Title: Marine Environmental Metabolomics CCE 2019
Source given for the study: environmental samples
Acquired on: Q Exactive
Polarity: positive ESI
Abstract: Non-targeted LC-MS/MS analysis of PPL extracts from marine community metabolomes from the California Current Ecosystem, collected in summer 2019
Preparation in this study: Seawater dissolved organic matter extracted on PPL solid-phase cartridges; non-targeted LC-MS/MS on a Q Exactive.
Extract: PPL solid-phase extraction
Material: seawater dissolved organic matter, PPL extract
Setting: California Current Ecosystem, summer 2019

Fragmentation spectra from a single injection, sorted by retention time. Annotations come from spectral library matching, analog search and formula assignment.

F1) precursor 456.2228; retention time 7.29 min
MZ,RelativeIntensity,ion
283.1332,50.00,
329.1386,68.75,C19H21O5+ (loss of C3H13NO4)
343.1542,61.28,C20H23O5+ (loss of C2H11NO4)
361.1651,82.08,C20H25O6+ (loss of C2H9NO3)
375.1814,49.27,C21H27O6+ (loss of CH7NO3)
389.1612,74.46,C21H25O7+ (loss of CH9NO2)
393.1938,51.22,
403.1715,60.45,
407.1738,73.14,
421.1873,100.00,C22H29O8+ (loss of H2O + NH3)
Result: C22H34NO9+; most likely C22H30O9 as [M+NH4]+. No structure assigned.

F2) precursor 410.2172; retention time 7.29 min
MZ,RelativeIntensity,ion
297.1486,37.82,C19H21O3+ (loss of C2H11NO4)
315.1593,40.26,C19H23O4+ (loss of C2H9NO3)
329.1749,44.63,C20H25O4+ (loss of CH7NO3)
347.1856,39.16,C20H27O5+ (loss of CH5NO2)
357.1696,47.22,C21H25O5+ (loss of 2 H2O + NH3)
361.1649,38.89,C20H25O6+ (loss of CH7NO)
375.1420,40.23,
375.1805,100.00,C21H27O6+ (loss of H2O + NH3)
393.1523,44.58,
393.1914,76.51,C21H29O7+ (loss of NH3)
Result: C21H32NO7+; most likely C21H28O7 as [M+NH4]+. No structure assigned.

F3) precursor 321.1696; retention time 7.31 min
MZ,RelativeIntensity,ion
187.1116,41.92,C13H15O+ (loss of C5H10O4)
215.1067,37.94,C14H15O2+ (loss of C4H10O3)
233.1172,49.15,C14H17O3+ (loss of C4H8O2)
243.1380,49.12,C16H19O2+ (loss of C2H6O3)
257.1542,54.98,C17H21O2+ (loss of CH2O2 + H2O)
261.1490,71.88,C16H21O3+ (loss of C2H4O2)
275.1646,57.37,C17H23O3+ (loss of CH2O2)
285.1493,41.72,C18H21O3+ (loss of 2 H2O)
303.1594,82.57,C18H23O4+ (loss of H2O)
321.1701,100.00,C18H25O5+ precursor
Result: Ion formula C18H25O5+; adduct and structure open.

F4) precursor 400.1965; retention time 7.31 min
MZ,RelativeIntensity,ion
245.1174,61.38,
259.1331,51.81,C16H19O3+ (loss of C3H11NO5)
273.1125,53.66,C16H17O4+ (loss of C3H13NO4)
287.1280,56.01,C17H19O4+ (loss of C2H11NO4)
305.1384,86.67,C17H21O5+ (loss of C2H9NO3)
323.1490,50.93,C17H23O6+ (loss of C2H7NO2)
333.1335,63.62,C18H21O6+ (loss of CH9NO2)
351.1437,84.77,C18H23O7+ (loss of CH7NO)
365.1591,100.00,C19H25O7+ (loss of H2O + NH3)
383.1682,51.03,
Result: C19H30NO8+; most likely C19H26O8 as [M+NH4]+. No structure assigned.

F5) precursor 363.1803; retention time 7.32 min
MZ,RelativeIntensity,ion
171.1166,33.81,C13H15+ (loss of C7H12O6)
229.1219,33.74,
243.1381,33.28,C16H19O2+ (loss of C4H8O4)
257.1533,36.40,C17H21O2+ (loss of C3H6O4)
285.1488,48.49,C18H21O3+ (loss of C2H6O3)
299.1646,64.79,C19H23O3+ (loss of CH2O2 + H2O)
317.1750,44.14,C19H25O4+ (loss of CH2O2)
327.1595,43.14,C20H23O4+ (loss of 2 H2O)
345.1702,65.62,C20H25O5+ (loss of H2O)
363.1809,100.00,C20H27O6+ precursor
Result: Ion formula C20H27O6+; adduct and structure open.

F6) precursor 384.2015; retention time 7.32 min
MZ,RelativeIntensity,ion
289.1438,65.58,C17H21O4+ (loss of C2H9NO3)
303.1593,59.57,C18H23O4+ (loss of CH7NO3)
307.1543,65.58,C17H23O5+ (loss of C2H7NO2)
317.1386,59.33,C18H21O5+ (loss of CH9NO2)
321.1699,70.56,C18H25O5+ (loss of CH5NO2)
331.1541,52.88,C19H23O5+ (loss of 2 H2O + NH3)
335.1493,62.26,C18H23O6+ (loss of CH7NO)
344.2408,82.13,
349.1645,100.00,C19H25O6+ (loss of H2O + NH3)
367.1754,88.67,C19H27O7+ (loss of NH3)
Result: Ion formula C19H30NO7+; adduct and structure open.

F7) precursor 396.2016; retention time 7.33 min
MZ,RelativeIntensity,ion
301.1437,54.59,C18H21O4+ (loss of C2H9NO3)
315.1595,58.15,C19H23O4+ (loss of CH7NO3)
319.1544,39.04,C18H23O5+ (loss of C2H7NO2)
329.1389,35.40,C19H21O5+ (loss of CH9NO2)
333.1698,57.52,C19H25O5+ (loss of CH5NO2)
343.1541,45.97,C20H23O5+ (loss of 2 H2O + NH3)
347.1497,45.97,C19H23O6+ (loss of CH7NO)
361.1646,100.00,C20H25O6+ (loss of H2O + NH3)
361.2023,32.93,
379.1753,88.53,C20H27O7+ (loss of NH3)
Result: Ion formula C20H30NO7+; adduct and structure open.

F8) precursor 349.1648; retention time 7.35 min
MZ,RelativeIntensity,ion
229.1224,42.31,C15H17O2+ (loss of C4H8O4)
243.1380,57.13,C16H19O2+ (loss of C3H6O4)
257.1534,40.19,C17H21O2+ (loss of C2H4O4)
271.1333,59.96,C17H19O3+ (loss of C2H6O3)
285.1489,55.32,C18H21O3+ (loss of CH2O2 + H2O)
289.1437,45.07,C17H21O4+ (loss of C2H4O2)
303.1594,73.34,C18H23O4+ (loss of CH2O2)
331.1541,60.64,C19H23O5+ (loss of H2O)
331.1907,47.83,
349.1647,100.00,C19H25O6+ precursor
Result: Ion formula C19H25O6+; adduct and structure open.

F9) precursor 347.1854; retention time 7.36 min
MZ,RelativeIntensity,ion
135.0806,32.76,C9H11O+
211.1479,30.49,C16H19+ (loss of C4H8O5)
241.1222,34.35,C16H17O2+ (loss of C4H10O3)
269.1542,31.10,C18H21O2+ (loss of C2H6O3)
273.1855,38.11,C18H25O2+ (loss of C2H2O3)
283.1696,57.81,C19H23O2+ (loss of CH2O2 + H2O)
301.1805,49.22,C19H25O3+ (loss of CH2O2)
311.1649,34.81,C20H23O3+ (loss of 2 H2O)
329.1756,75.83,C20H25O4+ (loss of H2O)
347.1859,100.00,C20H27O5+ precursor
Result: Ion formula C20H27O5+; adduct and structure open.

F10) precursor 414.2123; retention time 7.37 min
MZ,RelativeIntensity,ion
259.1330,48.63,
273.1490,51.03,C17H21O3+ (loss of C3H11NO5)
287.1282,49.90,C17H19O4+ (loss of C3H13NO4)
301.1438,73.05,C18H21O4+ (loss of C2H11NO4)
319.1547,89.75,C18H23O5+ (loss of C2H9NO3)
333.1701,51.51,C19H25O5+ (loss of CH7NO3)
347.1493,75.98,C19H23O6+ (loss of CH9NO2)
361.1646,58.15,C20H25O6+ (loss of 2 H2O + NH3)
365.1601,83.74,C19H25O7+ (loss of CH7NO)
379.1754,100.00,C20H27O7+ (loss of H2O + NH3)
Result: C20H32NO8+; most likely C20H28O8 as [M+NH4]+. No structure assigned.

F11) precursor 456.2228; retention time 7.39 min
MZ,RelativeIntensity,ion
301.1436,57.47,
315.1591,61.08,C19H23O4+ (loss of C3H11NO5)
329.1389,55.13,C19H21O5+ (loss of C3H13NO4)
343.1543,68.36,C20H23O5+ (loss of C2H11NO4)
361.1649,84.18,C20H25O6+ (loss of C2H9NO3)
375.1805,100.00,C21H27O6+ (loss of CH7NO3)
389.1606,79.10,C21H25O7+ (loss of CH9NO2)
393.1935,73.00,
407.1726,74.56,
421.1859,98.19,C22H29O8+ (loss of H2O + NH3)
Result: C22H34NO9+; most likely C22H30O9 as [M+NH4]+. No structure assigned.

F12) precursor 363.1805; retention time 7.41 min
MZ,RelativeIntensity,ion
243.1375,37.70,
257.1538,48.39,C17H21O2+ (loss of C3H6O4)
281.1540,38.26,C19H21O2+ (loss of CH6O4)
285.1491,53.12,C18H21O3+ (loss of C2H6O3)
299.1648,70.17,C19H23O3+ (loss of CH2O2 + H2O)
303.1595,44.34,C18H23O4+ (loss of C2H4O2)
317.1757,50.10,C19H25O4+ (loss of CH2O2)
327.1594,48.58,C20H23O4+ (loss of 2 H2O)
345.1704,91.26,C20H25O5+ (loss of H2O)
363.1814,100.00,C20H27O6+ precursor
Result: Ion formula C20H27O6+; adduct and structure open.

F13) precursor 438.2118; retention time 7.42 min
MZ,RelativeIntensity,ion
325.1433,35.13,C20H21O4+ (loss of C2H11NO4)
343.1538,52.34,C20H23O5+ (loss of C2H9NO3)
357.1695,46.92,C21H25O5+ (loss of CH7NO3)
361.1646,31.42,C20H25O6+ (loss of C2H7NO2)
375.1802,51.56,C21H27O6+ (loss of CH5NO2)
385.1610,37.87,
389.1590,43.14,
403.1748,100.00,C22H27O7+ (loss of H2O + NH3)
403.2142,36.08,
421.1843,63.96,
Result: C22H32NO8+; most likely C22H28O8 as [M+NH4]+. No structure assigned.

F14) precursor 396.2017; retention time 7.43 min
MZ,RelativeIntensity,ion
301.1441,52.25,C18H21O4+ (loss of C2H9NO3)
315.1595,51.71,C19H23O4+ (loss of CH7NO3)
319.1547,42.04,C18H23O5+ (loss of C2H7NO2)
329.1388,32.86,C19H21O5+ (loss of CH9NO2)
333.1701,55.47,C19H25O5+ (loss of CH5NO2)
343.1542,40.09,C20H23O5+ (loss of 2 H2O + NH3)
347.1496,45.31,C19H23O6+ (loss of CH7NO)
361.1649,100.00,C20H25O6+ (loss of H2O + NH3)
361.2021,33.37,
379.1757,87.89,C20H27O7+ (loss of NH3)
Result: C20H30NO7+; most likely C20H26O7 as [M+NH4]+. No structure assigned.

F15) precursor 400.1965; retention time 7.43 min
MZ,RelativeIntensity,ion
245.1171,59.42,
273.1123,60.01,C16H17O4+ (loss of C3H13NO4)
287.1280,52.49,C17H19O4+ (loss of C2H11NO4)
305.1385,74.27,C17H21O5+ (loss of C2H9NO3)
323.1489,52.34,C17H23O6+ (loss of C2H7NO2)
333.1332,76.95,C18H21O6+ (loss of CH9NO2)
337.1646,50.24,C18H25O6+ (loss of CH5NO2)
351.1438,100.00,C18H23O7+ (loss of CH7NO)
365.1589,98.44,
383.1696,58.79,
Result: C19H30NO8+; most likely C19H26O8 as [M+NH4]+. No structure assigned.

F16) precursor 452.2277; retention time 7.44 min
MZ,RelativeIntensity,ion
311.1647,34.81,C20H23O3+ (loss of C3H11NO5)
339.1600,48.44,C21H23O4+ (loss of C2H11NO4)
357.1702,63.67,C21H25O5+ (loss of C2H9NO3)
371.1854,61.52,C22H27O5+ (loss of CH7NO3)
385.1659,38.18,C22H25O6+ (loss of CH9NO2)
389.1989,42.92,
399.1768,57.86,
403.1834,30.88,
417.1906,100.00,C23H29O7+ (loss of H2O + NH3)
435.2069,75.63,
Result: C23H34NO8+; most likely C23H30O8 as [M+NH4]+. No structure assigned.

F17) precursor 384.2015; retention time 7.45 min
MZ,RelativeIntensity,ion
271.1331,38.99,C17H19O3+ (loss of C2H11NO4)
289.1434,53.02,C17H21O4+ (loss of C2H9NO3)
303.1589,47.75,C18H23O4+ (loss of CH7NO3)
307.1537,43.91,C17H23O5+ (loss of C2H7NO2)
317.1383,36.48,C18H21O5+ (loss of CH9NO2)
321.1695,60.54,C18H25O5+ (loss of CH5NO2)
331.1538,41.36,C19H23O5+ (loss of 2 H2O + NH3)
335.1487,58.61,C18H23O6+ (loss of CH7NO)
349.1642,100.00,C19H25O6+ (loss of H2O + NH3)
367.1749,72.60,C19H27O7+ (loss of NH3)
Result: C19H30NO7+; most likely C19H26O7 as [M+NH4]+. No structure assigned.

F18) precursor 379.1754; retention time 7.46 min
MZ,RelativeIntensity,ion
171.1165,48.58,C13H15+
241.1227,56.30,C16H17O2+ (loss of C4H10O5)
255.1383,61.08,C17H19O2+ (loss of C3H8O5)
273.1488,53.42,C17H21O3+ (loss of C3H6O4)
301.1438,67.14,C18H21O4+ (loss of C2H6O3)
315.1591,69.63,C19H23O4+ (loss of CH2O2 + H2O)
319.1542,46.46,C18H23O5+ (loss of C2H4O2)
343.1541,47.58,C20H23O5+ (loss of 2 H2O)
361.1648,70.41,C20H25O6+ (loss of H2O)
379.1757,100.00,C20H27O7+ precursor
Result: Ion formula C20H27O7+; adduct and structure open.

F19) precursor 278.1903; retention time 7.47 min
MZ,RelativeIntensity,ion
84.0814,7.41,C5H10N+ (loss of C15H14)
91.0547,33.25,C7H7+ benzyl/tropylium
105.0703,27.39,C8H9+ (loss of C12H15N)
117.0702,25.61,C9H9+ (loss of C11H15N)
155.0855,8.36,C12H11+ (loss of C8H13N)
191.0855,15.69,C15H11+ (loss of C5H13N)
205.1012,7.43,C16H13+ from *C=C1c2ccccc2CCc2ccccc21
218.1090,8.29,C17H14+•
233.1325,44.26,C18H17+ (loss of C2H7N)
278.1902,100.00,C20H24N+ precursor
Result: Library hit: Amitriptyline; C20H23N; [M+H]+; CN(C)CCC=C1c2ccccc2CCc2ccccc21. Compound class: Benzenoids / Dibenzocycloheptenes.

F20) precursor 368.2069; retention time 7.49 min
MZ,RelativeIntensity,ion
273.1490,31.30,C17H21O3+ (loss of C2H9NO3)
287.1647,51.03,C18H23O3+ (loss of CH7NO3)
305.1753,56.30,C18H25O4+ (loss of CH5NO2)
308.1504,38.77,C16H22NO5+ (loss of C3H8O)
315.1594,41.33,C19H23O4+ (loss of 2 H2O + NH3)
319.1549,32.10,C18H23O5+ (loss of CH7NO)
333.1703,100.00,C19H25O5+ (loss of H2O + NH3)
336.1448,75.78,
351.1429,28.17,
351.1807,80.37,C19H27O6+ (loss of NH3)
Result: Ion formula C19H30NO6+; adduct and structure open.

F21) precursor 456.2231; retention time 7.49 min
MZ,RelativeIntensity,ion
301.1436,55.37,
329.1384,68.65,C19H21O5+ (loss of C3H13NO4)
343.1536,68.26,
361.1642,87.84,C20H25O6+ (loss of C2H9NO3)
379.1780,68.95,
389.1595,84.86,C21H25O7+ (loss of CH9NO2)
393.1947,56.15,
407.1743,85.30,
421.1863,100.00,C22H29O8+ (loss of H2O + NH3)
439.1993,65.48,
Result: C22H34NO9+; most likely C22H30O9 as [M+NH4]+. No structure assigned.

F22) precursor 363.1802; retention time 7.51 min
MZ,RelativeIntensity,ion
225.1279,34.89,C16H17O+ (loss of C4H10O5)
243.1379,35.18,C16H19O2+ (loss of C4H8O4)
257.1543,45.85,C17H21O2+ (loss of C3H6O4)
271.1690,37.16,C18H23O2+ (loss of C2H4O4)
285.1490,54.64,C18H21O3+ (loss of C2H6O3)
299.1648,60.64,C19H23O3+ (loss of CH2O2 + H2O)
317.1753,54.49,C19H25O4+ (loss of CH2O2)
327.1595,46.17,C20H23O4+ (loss of 2 H2O)
345.1703,88.87,C20H25O5+ (loss of H2O)
363.1815,100.00,C20H27O6+ precursor
Result: Ion formula C20H27O6+; adduct and structure open.

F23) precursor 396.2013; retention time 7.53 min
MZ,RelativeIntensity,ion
301.1439,46.46,C18H21O4+ (loss of C2H9NO3)
315.1594,43.68,C19H23O4+ (loss of CH7NO3)
319.1545,42.36,C18H23O5+ (loss of C2H7NO2)
329.1390,32.96,C19H21O5+ (loss of CH9NO2)
333.1702,57.18,C19H25O5+ (loss of CH5NO2)
343.1540,33.25,C20H23O5+ (loss of 2 H2O + NH3)
347.1495,42.09,C19H23O6+ (loss of CH7NO)
361.1647,100.00,C20H25O6+ (loss of H2O + NH3)
361.2025,29.86,
379.1754,74.80,C20H27O7+ (loss of NH3)
Result: C20H30NO7+; most likely C20H26O7 as [M+NH4]+. No structure assigned.

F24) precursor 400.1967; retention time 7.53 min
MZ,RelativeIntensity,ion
245.1174,75.59,
273.1127,63.23,C16H17O4+ (loss of C3H13NO4)
291.1229,57.08,C16H19O5+ (loss of C3H11NO3)
305.1385,98.73,C17H21O5+ (loss of C2H9NO3)
323.1492,58.25,C17H23O6+ (loss of C2H7NO2)
333.1333,78.42,C18H21O6+ (loss of CH9NO2)
337.1649,71.73,C18H25O6+ (loss of CH5NO2)
351.1437,100.00,C18H23O7+ (loss of CH7NO)
365.1591,98.78,C19H25O7+ (loss of H2O + NH3)
383.1706,75.20,C19H27O8+ (loss of NH3)
Result: C19H30NO8+; most likely C19H26O8 as [M+NH4]+. No structure assigned.

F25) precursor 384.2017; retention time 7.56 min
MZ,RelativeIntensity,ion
229.1225,40.19,
289.1437,54.54,C17H21O4+ (loss of C2H9NO3)
303.1592,60.94,C18H23O4+ (loss of CH7NO3)
307.1543,42.19,C17H23O5+ (loss of C2H7NO2)
317.1386,49.63,C18H21O5+ (loss of CH9NO2)
321.1700,63.72,C18H25O5+ (loss of CH5NO2)
331.1538,44.19,C19H23O5+ (loss of 2 H2O + NH3)
335.1494,61.13,C18H23O6+ (loss of CH7NO)
349.1645,100.00,C19H25O6+ (loss of H2O + NH3)
367.1752,70.36,C19H27O7+ (loss of NH3)
Result: C19H30NO7+; most likely C19H26O7 as [M+NH4]+. No structure assigned.

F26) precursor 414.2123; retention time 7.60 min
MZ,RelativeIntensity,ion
241.1226,53.81,
301.1436,74.95,C18H21O4+ (loss of C2H11NO4)
319.1547,90.58,C18H23O5+ (loss of C2H9NO3)
333.1701,52.88,C19H25O5+ (loss of CH7NO3)
343.1553,55.62,C20H23O5+ (loss of H9NO3)
347.1494,78.91,C19H23O6+ (loss of CH9NO2)
361.1645,55.86,C20H25O6+ (loss of 2 H2O + NH3)
365.1599,83.35,C19H25O7+ (loss of CH7NO)
379.1756,100.00,C20H27O7+ (loss of H2O + NH3)
397.1885,58.84,
Result: C20H32NO8+; most likely C20H28O8 as [M+NH4]+. No structure assigned.

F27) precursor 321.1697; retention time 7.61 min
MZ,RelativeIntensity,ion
145.1013,35.91,C11H13+ (loss of C7H12O5)
201.0910,37.11,C13H13O2+ (loss of C5H12O3)
215.1072,40.11,C14H15O2+ (loss of C4H10O3)
215.1429,36.21,C15H19O+ (loss of C3H6O4)
243.1383,46.00,C16H19O2+ (loss of C2H6O3)
257.1535,53.42,C17H21O2+ (loss of CH2O2 + H2O)
275.1648,50.78,C17H23O3+ (loss of CH2O2)
285.1494,39.43,C18H21O3+ (loss of 2 H2O)
303.1597,89.60,C18H23O4+ (loss of H2O)
321.1705,100.00,C18H25O5+ precursor
Result: Ion formula C18H25O5+; adduct and structure open.

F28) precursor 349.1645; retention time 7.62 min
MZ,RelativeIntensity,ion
229.1224,50.24,C15H17O2+ (loss of C4H8O4)
243.1381,57.67,C16H19O2+ (loss of C3H6O4)
257.1537,46.07,C17H21O2+ (loss of C2H4O4)
271.1336,67.82,C17H19O3+ (loss of C2H6O3)
285.1493,47.83,C18H21O3+ (loss of CH2O2 + H2O)
289.1442,45.41,C17H21O4+ (loss of C2H4O2)
303.1599,45.80,C18H23O4+ (loss of CH2O2)
331.1544,65.67,C19H23O5+ (loss of H2O)
331.1913,60.50,
349.1642,100.00,C19H25O6+ precursor
Result: Ion formula C19H25O6+; adduct and structure open. May be an in-source fragment of F25.

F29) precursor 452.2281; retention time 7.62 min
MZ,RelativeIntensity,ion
311.1647,36.18,C20H23O3+ (loss of C3H11NO5)
339.1596,50.54,C21H23O4+ (loss of C2H11NO4)
357.1704,56.69,C21H25O5+ (loss of C2H9NO3)
371.1863,57.18,C22H27O5+ (loss of CH7NO3)
385.1647,40.62,C22H25O6+ (loss of CH9NO2)
389.1979,56.45,C22H29O6+ (loss of CH5NO2)
399.1763,57.23,
403.1800,55.08,
417.1912,100.00,C23H29O7+ (loss of H2O + NH3)
435.2048,65.77,
Result: C23H34NO8+; most likely C23H30O8 as [M+NH4]+. No structure assigned.

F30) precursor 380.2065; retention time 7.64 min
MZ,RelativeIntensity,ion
271.1695,26.76,C18H23O2+ (loss of C2H7NO4)
285.1488,38.94,C18H21O3+ (loss of C2H9NO3)
299.1645,51.90,C19H23O3+ (loss of CH7NO3)
303.1592,28.25,C18H23O4+ (loss of C2H7NO2)
317.1749,59.77,C19H25O4+ (loss of CH5NO2)
327.1595,38.55,C20H23O4+ (loss of 2 H2O + NH3)
331.1539,42.38,C19H23O5+ (loss of CH7NO)
345.1694,100.00,C20H25O5+ (loss of H2O + NH3)
363.1425,27.05,
363.1806,97.22,C20H27O6+ (loss of NH3)
Result: C20H30NO6+; most likely C20H26O6 as [M+NH4]+. No structure assigned.
